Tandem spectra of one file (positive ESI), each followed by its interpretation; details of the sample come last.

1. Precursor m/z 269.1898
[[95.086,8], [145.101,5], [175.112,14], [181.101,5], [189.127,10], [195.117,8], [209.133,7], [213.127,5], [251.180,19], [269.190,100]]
Composition C19H25O+; not identified further. It comes off at 3.4 min.
Assigned peaks: 269.190 precursor; 251.180 C19H23+ (H2O lost); 213.127 C15H17O+ (C4H8 lost); 209.133 C16H17+ (C3H8O lost); 195.117 C15H15+ (C4H10O lost); 189.127 C13H17O+ (C6H8 lost); 181.101 C14H13+ (C5H12O lost); 175.112 C12H15O+ (C7H10 lost); 145.101 C11H13+ (C8H12O lost); 95.086 C7H11+ (C12H14O lost)

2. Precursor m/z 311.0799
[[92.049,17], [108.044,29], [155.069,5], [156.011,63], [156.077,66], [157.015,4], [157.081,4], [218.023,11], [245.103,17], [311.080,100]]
C12H14N4O4S, seen as [M+H]+. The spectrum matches Sulfadimethoxine, O(C)c1nc(NS(=O)(=O)c2ccc(N)cc2)cc(OC)n1 (MSI level 2). Ambiguous: Sulfadoxine (COc1ncnc(NS(=O)(=O)c2ccc(N)cc2)c1OC) fits too. It comes off at 3.1 min.
Assigned peaks: 311.080 precursor; 245.103 C12H13N4O2+ (H2O2S lost); 218.023 C6H8N3O4S+ (C6H7N lost); 156.077 C6H10N3O2+ (C6H5NO2S lost); 156.011 C6H6NO2S+ (C6H9N3O2 lost); 108.044 C6H6NO+; 92.049 C6H6N+

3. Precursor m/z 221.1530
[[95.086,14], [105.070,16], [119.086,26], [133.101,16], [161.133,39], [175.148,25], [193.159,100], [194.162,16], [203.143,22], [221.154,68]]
Composition C14H21O2+; not identified further. It comes off at 3.2 min.
Assigned peaks: 221.154 precursor; 203.143 C14H19O+ (H2O lost); 193.159 C13H21O+ (CO lost); 175.148 C13H19+ (CH2O2 lost); 161.133 C12H17+ (C2H4O2 lost); 133.101 C10H13+ (C4H8O2 lost); 119.086 C9H11+ (C5H10O2 lost); 105.070 C8H9+ (C6H12O2 lost); 95.086 C7H11+ (C7H10O2 lost)

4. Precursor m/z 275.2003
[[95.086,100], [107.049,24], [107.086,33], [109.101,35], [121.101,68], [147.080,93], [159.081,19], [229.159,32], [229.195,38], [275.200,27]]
Composition C18H27O2+; not identified further. It comes off at 3.6 min.
Assigned peaks: 275.200 precursor; 229.195 C17H25+ (CH2O2 lost); 229.159 C16H21O+ (C2H6O lost); 159.081 C11H11O+ (C7H16O lost); 147.080 C10H11O+ (C8H16O lost); 109.101 C8H13+ (C10H14O2 lost); 107.086 C8H11+ (C10H16O2 lost); 107.049 C7H7O+ (C11H20O lost); 95.086 C7H11+ (C11H16O2 lost)

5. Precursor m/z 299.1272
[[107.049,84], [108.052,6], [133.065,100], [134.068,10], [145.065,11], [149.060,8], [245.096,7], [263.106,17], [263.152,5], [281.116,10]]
Neutral formula C18H18O4 ([M+H]+); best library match Enterolactone, SMILES O=C1OCC(Cc2cccc(O)c2)C1Cc1cccc(O)c1. It comes off at 3.7 min.
Assigned peaks: 281.116 C18H17O3+ (H2O lost); 263.106 C18H15O2+ (2 H2O lost); 245.096 C18H13O+ (3 H2O lost); 149.060 C9H9O2+ (C9H10O2 lost); 145.065 C10H9O+ (C8H10O3 lost); 133.065 C9H9O+ (C9H10O3 lost); 107.049 C7H7O+ (*Cc1cccc(O)c1)

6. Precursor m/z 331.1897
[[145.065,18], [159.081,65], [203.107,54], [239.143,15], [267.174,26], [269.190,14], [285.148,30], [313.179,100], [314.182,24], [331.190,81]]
Composition C20H27O4+; not identified further. It comes off at 3.9 min.
Assigned peaks: 331.190 precursor; 313.179 C20H25O3+ (H2O lost); 285.148 C18H21O3+ (C2H6O lost); 269.190 C19H25O+ (CH2O3 lost); 267.174 C19H23O+ (CH2O2 + H2O lost); 239.143 C17H19O+ (C3H8O3 lost); 203.107 C13H15O2+ (C7H12O2 lost); 159.081 C11H11O+ (C9H16O3 lost); 145.065 C10H9O+ (C10H18O3 lost)

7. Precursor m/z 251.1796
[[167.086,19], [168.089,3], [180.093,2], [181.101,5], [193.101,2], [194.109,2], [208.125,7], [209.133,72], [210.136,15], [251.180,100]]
Composition C19H23+; not identified further. It comes off at 3.5 min.
Assigned peaks: 251.180 precursor; 209.133 C16H17+ (C3H6 lost); 181.101 C14H13+ (C5H10 lost); 167.086 C13H11+ (C6H12 lost)

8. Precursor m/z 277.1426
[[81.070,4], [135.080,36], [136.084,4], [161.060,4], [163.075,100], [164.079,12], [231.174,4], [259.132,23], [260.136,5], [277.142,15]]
Composition C16H21O4+; not identified further. It comes off at 3.1 min.
Assigned peaks: 277.142 precursor; 259.132 C16H19O3+ (H2O lost); 163.075 C10H11O2+ (C6H10O2 lost); 161.060 C10H9O2+ (C6H12O2 lost); 135.080 C9H11O+ (C7H10O3 lost)

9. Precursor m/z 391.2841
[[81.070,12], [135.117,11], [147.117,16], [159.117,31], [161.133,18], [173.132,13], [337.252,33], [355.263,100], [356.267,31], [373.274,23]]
Ion C24H39O4+, likely [M+H]+ of C24H38O4; structure open. It comes off at 3.9 min.
Assigned peaks: 373.274 C24H37O3+ (H2O lost); 355.263 C24H35O2+ (2 H2O lost); 337.252 C24H33O+ (3 H2O lost); 173.132 C13H17+; 161.133 C12H17+; 159.117 C12H15+; 147.117 C11H15+; 135.117 C10H15+; 81.070 C6H9+
Possible structures for C24H38O4 [M+H]+ (probability): 3beta,6beta-Dihydroxychol-4-en-24-oic Acid, CC(CCC(=O)O)C1CCC2C3CC(O)C4=CC(O)CCC4(C)C3CCC12C: 0.06; 3beta,7beta-Dihydroxychol-5-en-24-oic Acid, CC(CCC(=O)O)C1CCC2C3C(O)C=C4CC(O)CCC4(C)C3CCC12C: 0.06; other: 0.88

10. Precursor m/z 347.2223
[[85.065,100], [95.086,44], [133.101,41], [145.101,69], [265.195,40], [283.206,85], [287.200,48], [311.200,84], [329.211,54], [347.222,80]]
Ion C21H31O4+, likely [M+H]+ of C21H30O4; structure open. It comes off at 3.7 min.
Assigned peaks: 347.222 precursor; 329.211 C21H29O3+ (H2O lost); 311.200 C21H27O2+ (2 H2O lost); 287.200 C19H27O2+ (C2H4O2 lost); 283.206 C20H27O+ (CH2O2 + H2O lost); 265.195 C20H25+ (CH6O4 lost); 145.101 C11H13+; 133.101 C10H13+; 95.086 C7H11+; 85.065 C5H9O+

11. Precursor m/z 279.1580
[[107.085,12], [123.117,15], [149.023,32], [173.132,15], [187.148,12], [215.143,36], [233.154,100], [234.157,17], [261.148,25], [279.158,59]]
Ion C16H23O4+, likely [M+H]+ of C16H22O4; structure open. It comes off at 3.1 min.
Assigned peaks: 279.158 precursor; 261.148 C16H21O3+ (H2O lost); 233.154 C15H21O2+ (CH2O2 lost); 215.143 C15H19O+ (CH2O2 + H2O lost); 187.148 C14H19+ (C2H4O4 lost); 173.132 C13H17+ (C3H6O4 lost); 149.023 C8H5O3+ (C8H18O lost); 123.117 C9H15+ (C7H8O4 lost); 107.085 C8H11+ (C8H12O4 lost)

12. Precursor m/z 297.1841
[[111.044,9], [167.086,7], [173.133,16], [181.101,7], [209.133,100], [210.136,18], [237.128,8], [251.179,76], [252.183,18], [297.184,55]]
Composition C20H25O2+; not identified further. It comes off at 3.5 min.
Assigned peaks: 297.184 precursor; 251.179 C19H23+ (CH2O2 lost); 237.128 C17H17O+ (C3H8O lost); 209.133 C16H17+ (C4H8O2 lost); 181.101 C14H13+ (C6H12O2 lost); 173.133 C13H17+ (C7H8O2 lost); 167.086 C13H11+ (C7H14O2 lost); 111.044 C6H7O2+ (C14H18 lost)

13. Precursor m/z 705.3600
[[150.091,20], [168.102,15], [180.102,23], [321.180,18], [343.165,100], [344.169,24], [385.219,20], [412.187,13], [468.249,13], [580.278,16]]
Unassigned. It comes off at 3.1 min.

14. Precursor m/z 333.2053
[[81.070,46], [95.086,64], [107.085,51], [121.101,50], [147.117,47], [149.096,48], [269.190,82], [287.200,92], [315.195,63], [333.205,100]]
Composition C20H29O4+; not identified further. It comes off at 3.1 min.
Assigned peaks: 333.205 precursor; 315.195 C20H27O3+ (H2O lost); 287.200 C19H27O2+ (CH2O2 lost); 269.190 C19H25O+ (CH2O2 + H2O lost); 149.096 C10H13O+ (C10H16O3 lost); 147.117 C11H15+ (C9H14O4 lost); 107.085 C8H11+; 95.086 C7H11+; 81.070 C6H9+

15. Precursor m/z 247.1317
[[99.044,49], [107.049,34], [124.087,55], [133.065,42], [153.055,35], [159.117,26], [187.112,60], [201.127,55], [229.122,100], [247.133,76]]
Composition C15H19O3+; not identified further. It comes off at 3.6 min.
Assigned peaks: 247.133 precursor; 229.122 C15H17O2+ (H2O lost); 201.127 C14H17O+ (CH2O2 lost); 187.112 C13H15O+ (C2H4O2 lost); 159.117 C12H15+ (C3H4O3 lost); 153.055 C8H9O3+ (C7H10 lost); 133.065 C9H9O+ (C6H10O2 lost); 107.049 C7H7O+ (C8H12O2 lost); 99.044 C5H7O2+ (C10H12O lost)

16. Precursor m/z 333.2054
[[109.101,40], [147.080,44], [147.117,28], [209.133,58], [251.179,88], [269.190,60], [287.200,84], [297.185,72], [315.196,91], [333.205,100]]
Composition C20H29O4+; not identified further. It comes off at 3.9 min.
Assigned peaks: 333.205 precursor; 315.196 C20H27O3+ (H2O lost); 297.185 C20H25O2+ (2 H2O lost); 287.200 C19H27O2+ (CH2O2 lost); 269.190 C19H25O+ (CH2O2 + H2O lost); 251.179 C19H23+ (CH6O4 lost); 147.117 C11H15+ (C9H14O4 lost); 147.080 C10H11O+ (C10H18O3 lost); 109.101 C8H13+

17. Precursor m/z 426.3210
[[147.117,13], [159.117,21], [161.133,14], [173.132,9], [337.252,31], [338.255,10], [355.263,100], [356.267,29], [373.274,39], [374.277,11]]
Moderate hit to cholic acid, O=C(O)CCC(C)C1CCC2C3C(O)CC4CC(O)CCC4(C)C3CC(O)C12C; C24H40O5 as [M+NH4]+. The formula is firmer than the structure. It comes off at 3.9 min.
Assigned peaks: 373.274 C24H37O3+ (2 H2O + NH3 lost); 355.263 C24H35O2+ (H9NO3 lost); 337.252 C24H33O+ (H11NO4 lost); 173.132 C13H17+; 161.133 C12H17+; 159.117 C12H15+; 147.117 C11H15+

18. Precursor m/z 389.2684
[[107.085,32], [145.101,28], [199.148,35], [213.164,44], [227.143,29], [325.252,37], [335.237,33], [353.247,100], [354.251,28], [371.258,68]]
Composition C24H37O4+; not identified further. Possibly formed in the source. It comes off at 3.6 min.
Assigned peaks: 371.258 C24H35O3+ (H2O lost); 353.247 C24H33O2+ (2 H2O lost); 335.237 C24H31O+ (3 H2O lost); 325.252 C23H33O+ (CH2O2 + H2O lost); 227.143 C16H19O+ (C8H18O3 lost); 213.164 C16H21+ (C8H16O4 lost); 199.148 C15H19+ (C9H18O4 lost); 145.101 C11H13+; 107.085 C8H11+

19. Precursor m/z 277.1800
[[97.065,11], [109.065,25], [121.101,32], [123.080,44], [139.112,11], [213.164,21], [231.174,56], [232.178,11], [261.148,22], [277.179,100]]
Composition C17H25O3+; not identified further. It comes off at 4.0 min.
Assigned peaks: 277.179 precursor; 261.148 C16H21O3+ (CH4 lost); 231.174 C16H23O+ (CH2O2 lost); 213.164 C16H21+ (CH2O2 + H2O lost); 139.112 C9H15O+ (C8H10O2 lost); 123.080 C8H11O+ (C9H14O2 lost); 109.065 C7H9O+ (C10H16O2 lost); 97.065 C6H9O+ (C11H16O2 lost)

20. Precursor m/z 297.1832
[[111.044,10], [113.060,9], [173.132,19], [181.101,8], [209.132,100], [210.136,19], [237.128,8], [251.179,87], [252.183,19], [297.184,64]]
Ion C20H25O2+, likely [M+H]+ of C20H24O2; structure open. It comes off at 3.9 min.
Assigned peaks: 297.184 precursor; 251.179 C19H23+ (CH2O2 lost); 237.128 C17H17O+ (C3H8O lost); 209.132 C16H17+ (C4H8O2 lost); 181.101 C14H13+ (C6H12O2 lost); 173.132 C13H17+ (C7H8O2 lost); 113.060 C6H9O2+ (C14H16 lost); 111.044 C6H7O2+ (C14H18 lost)
Possible structures for C20H24O2 [M+H]+ (probability): CC(C)c1ccc2c(c1)CCC1C3=C(CCC21C)C(=O)OC3: 0.44; other: 0.56

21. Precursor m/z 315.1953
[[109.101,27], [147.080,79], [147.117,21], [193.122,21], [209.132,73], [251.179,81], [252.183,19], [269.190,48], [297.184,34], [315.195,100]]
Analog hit: 7-hydroxy-1,4a-dimethyl-9-oxo-7-propan-2-yl-2,3,4,4b,5,6,10,10a-octahydrophenanthrene-1-carboxylic acid | CC(C)C1(O)C=C2C(=O)CC3C(C)(C(=O)O)CCCC3(C)C2CC1 | [M+H-H2O]+ | delta -2.0157 | -H2. That gives C20H27O3+. The formula is firmer than the structure. It comes off at 3.5 min.
Assigned peaks: 315.195 precursor; 297.184 C20H25O2+ (H2O lost); 269.190 C19H25O+ (CH2O2 lost); 251.179 C19H23+ (CH2O2 + H2O lost); 209.132 C16H17+ (C4H10O3 lost); 147.117 C11H15+ (C9H12O3 lost); 147.080 C10H11O+ (C10H16O2 lost); 109.101 C8H13+

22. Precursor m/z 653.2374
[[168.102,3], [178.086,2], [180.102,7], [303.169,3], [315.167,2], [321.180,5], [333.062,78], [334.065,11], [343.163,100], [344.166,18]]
No annotation. It comes off at 3.1 min.

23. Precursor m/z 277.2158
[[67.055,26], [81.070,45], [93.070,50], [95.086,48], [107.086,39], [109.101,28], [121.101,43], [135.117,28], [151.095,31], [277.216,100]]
Composition C18H29O2+; not identified further. It comes off at 3.8 min.
Assigned peaks: 277.216 precursor; 135.117 C10H15+ (C8H14O2 lost); 109.101 C8H13+ (C10H16O2 lost); 107.086 C8H11+ (C10H18O2 lost); 95.086 C7H11+ (C11H18O2 lost); 93.070 C7H9+ (C11H20O2 lost); 81.070 C6H9+ (C12H20O2 lost); 67.055 C5H7+

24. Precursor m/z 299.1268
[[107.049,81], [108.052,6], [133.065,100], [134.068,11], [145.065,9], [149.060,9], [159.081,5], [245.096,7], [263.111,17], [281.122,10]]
[M+H]+ of Enterolactone (C18H18O4); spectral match. O=C1OCC(Cc2cccc(O)c2)C1Cc1cccc(O)c1. It comes off at 3.0 min.
Assigned peaks: 245.096 C18H13O+ (3 H2O lost); 159.081 C11H11O+ (C7H8O3 lost); 149.060 C9H9O2+ (C9H10O2 lost); 145.065 C10H9O+ (C8H10O3 lost); 133.065 C9H9O+ (C9H10O3 lost); 107.049 C7H7O+ (*Cc1cccc(O)c1)

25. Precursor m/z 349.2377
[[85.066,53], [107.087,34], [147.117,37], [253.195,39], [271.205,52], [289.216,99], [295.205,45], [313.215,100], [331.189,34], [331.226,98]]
Ion C21H33O4+, likely [M+H]+ of C21H32O4; structure open. It comes off at 3.5 min.
Assigned peaks: 331.226 C21H31O3+ (H2O lost); 313.215 C21H29O2+ (2 H2O lost); 295.205 C21H27O+ (3 H2O lost); 289.216 C19H29O2+ (C2H4O2 lost); 271.205 C19H27O+ (C2H6O3 lost); 253.195 C19H25+ (C2H8O4 lost); 147.117 C11H15+
Possible structures for C21H32O4 [M+H]+ (probability): CC(=O)C1(O)CCC2C3CCC4CC(O)CCC4(C)C3C(=O)CC21C: 0.35; CC(=O)C1CCC2C3CCC4CC(O)C(O)CC4(C)C3C(=O)CC12C: 0.09; Alfadolone, CC12CC(=O)C3C(CCC4CC(O)CCC43C)C1CCC2C(=O)CO: 0.08; CC(=O)C1CCC2C3CCC4CC(=O)C(O)(O)CC4(C)C3CCC12C: 0.04; CC(=O)C1CCC2C3CCC4CC5(O)CCC4(C)C3(O5)C(O)CC12C: 0.03; other: 0.41

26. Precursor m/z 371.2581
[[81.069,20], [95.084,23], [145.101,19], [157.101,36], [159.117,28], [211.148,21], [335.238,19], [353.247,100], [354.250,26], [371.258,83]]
Composition C24H35O3+; not identified further. Class: Steroids and steroid derivatives. Possibly formed in the source. It comes off at 3.5 min.
Assigned peaks: 371.258 precursor; 353.247 C24H33O2+ (H2O lost); 335.238 C24H31O+ (2 H2O lost); 211.148 C16H19+ (C8H16O3 lost); 159.117 C12H15+; 157.101 C12H13+; 145.101 C11H13+; 81.069 C6H9+

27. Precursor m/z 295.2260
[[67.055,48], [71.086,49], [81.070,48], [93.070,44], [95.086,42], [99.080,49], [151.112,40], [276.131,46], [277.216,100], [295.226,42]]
Composition C18H31O3+; not identified further. It comes off at 3.8 min.
Assigned peaks: 295.226 precursor; 277.216 C18H29O2+ (H2O lost); 151.112 C10H15O+ (C8H16O2 lost); 99.080 C6H11O+ (C12H20O2 lost); 95.086 C7H11+; 93.070 C7H9+; 81.070 C6H9+; 71.086 C5H11+; 67.055 C5H7+

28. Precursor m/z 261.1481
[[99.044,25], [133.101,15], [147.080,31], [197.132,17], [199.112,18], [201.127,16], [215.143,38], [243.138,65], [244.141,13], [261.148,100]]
Composition C16H21O3+; not identified further. It comes off at 3.8 min.
Assigned peaks: 261.148 precursor; 243.138 C16H19O2+ (H2O lost); 215.143 C15H19O+ (CH2O2 lost); 201.127 C14H17O+ (C2H4O2 lost); 199.112 C14H15O+ (C2H6O2 lost); 197.132 C15H17+ (CH2O2 + H2O lost); 147.080 C10H11O+ (C6H10O2 lost); 133.101 C10H13+ (C6H8O3 lost); 99.044 C5H7O2+ (C11H14O lost)

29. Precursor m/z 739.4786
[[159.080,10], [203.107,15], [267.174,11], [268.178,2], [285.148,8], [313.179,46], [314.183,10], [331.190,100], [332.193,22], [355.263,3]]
No confident match or formula. It comes off at 4.0 min.

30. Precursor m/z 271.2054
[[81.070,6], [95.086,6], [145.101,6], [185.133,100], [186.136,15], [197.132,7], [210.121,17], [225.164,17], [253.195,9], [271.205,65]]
Composition C19H27O+; not identified further. It comes off at 3.8 min.
Assigned peaks: 271.205 precursor; 253.195 C19H25+ (H2O lost); 225.164 C17H21+ (C2H6O lost); 197.132 C15H17+ (C4H10O lost); 185.133 C14H17+ (C5H10O lost); 145.101 C11H13+ (C8H14O lost); 95.086 C7H11+ (C12H16O lost); 81.070 C6H9+ (C13H18O lost)

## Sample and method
Organism or sample type: Rattus norvegicus
Instrument: Q Exactive
Study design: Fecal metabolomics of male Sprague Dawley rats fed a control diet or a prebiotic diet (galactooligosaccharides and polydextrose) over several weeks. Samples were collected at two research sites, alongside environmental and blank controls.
Material: feces
Project: ONR RatStudy
Repository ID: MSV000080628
